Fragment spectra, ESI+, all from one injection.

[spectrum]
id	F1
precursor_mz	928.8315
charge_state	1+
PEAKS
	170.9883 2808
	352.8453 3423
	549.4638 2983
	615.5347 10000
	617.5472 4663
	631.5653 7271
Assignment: Lipid: TG 56:4 (C59H106O6, [M+NH4]+). Eluted at 1283 s. CE 30.
Peak formulas, by exact mass: m/z 615.5347 C40H71O4+ | m/z 631.5653 C41H75O4+

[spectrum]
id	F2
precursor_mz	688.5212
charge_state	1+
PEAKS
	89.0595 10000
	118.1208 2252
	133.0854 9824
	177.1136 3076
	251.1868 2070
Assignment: Composition C34H74NO12+; not identified further. Eluted at 1282 s. CE 30.
Peak formulas, by exact mass: m/z 89.0595 C4H9O2+ | m/z 133.0854 C6H13O3+ | m/z 177.1136 C11H15NO+• | m/z 251.1868 C15H25NO2+•

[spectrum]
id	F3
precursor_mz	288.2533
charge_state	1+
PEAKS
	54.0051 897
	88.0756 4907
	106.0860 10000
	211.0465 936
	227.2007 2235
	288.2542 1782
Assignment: Lauryl diethanolamide, CCCCCCCCCCCC(=O)N(CCO)CCO or a close isomer (C16H33NO3, [M+H]+). Eluted at 1281 s. CE 30.
Peak formulas, by exact mass: m/z 88.0756 C4H10NO+ | m/z 106.0860 C4H12NO2+ (C12H22O lost) | m/z 227.2007 C14H27O2+ (C2H7NO lost) | m/z 288.2542 C16H34NO3+ precursor
Structure candidates for C16H33NO3 [M+H]+, most likely first: Lauryl diethanolamide, CCCCCCCCCCCC(=O)N(CCO)CCO, p=16% | other, p=84%

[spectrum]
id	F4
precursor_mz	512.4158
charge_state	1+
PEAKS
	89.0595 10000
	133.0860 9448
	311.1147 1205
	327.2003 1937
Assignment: Ion C26H58NO8+, likely [M+NH4]+ of C26H54O8; structure open. Class: Organooxygen compounds. Eluted at 1283 s. CE 30.
Peak formulas, by exact mass: m/z 89.0595 C4H9O2+ | m/z 133.0860 C6H13O3+ | m/z 327.2003 C14H31O8+ (C12H27N lost)
Structure candidates for C26H54O8 [M+NH4]+, most likely first: Dodecylheptaglycol, CCCCCCCCCCCCOCCOCCOCCOCCOCCOCCOCCO, p=30% | CCCCCCCCCCC(C)OCCOCCOCCOCCOCCOCCOCCO (in silico), p=5% | other, p=65%

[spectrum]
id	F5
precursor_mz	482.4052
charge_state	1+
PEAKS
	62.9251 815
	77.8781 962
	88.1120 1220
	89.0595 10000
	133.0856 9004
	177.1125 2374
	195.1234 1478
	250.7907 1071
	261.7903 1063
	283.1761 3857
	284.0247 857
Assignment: Ion C25H56NO7+, likely [M+NH4]+ of C25H52O7; structure open. Class: Organooxygen compounds. Eluted at 1283 s. CE 30.
Peak formulas, by exact mass: m/z 195.1234 C8H19O5+
Structure candidates for C25H52O7 [M+NH4]+, most likely first: CCCCCCCCCCCCCOCCOCCOCCOCCOCCOCCO, p=28% | CCCCCCCCCCCC(C)OCCOCCOCCOCCOCCOCCO (in silico), p=6% | other, p=66%

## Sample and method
Source: Caenorhabditis elegans
Mass spectrometer: Thermo Orbitrap ID-X Tribrid
This injection: medium: NGM plates with OP50, 51 mM NaCl; method: positive mode lipidomics, C18; time: day 1 adult; material: whole worms (day 1 adults); genotype: osm-8(dr170) ptr-23(dr180) double mutant; chromatography: Reversed phase; Thermo Accucore Vanquish C18+ UHPLC (100 x 2.1mm, 1.5um)
Data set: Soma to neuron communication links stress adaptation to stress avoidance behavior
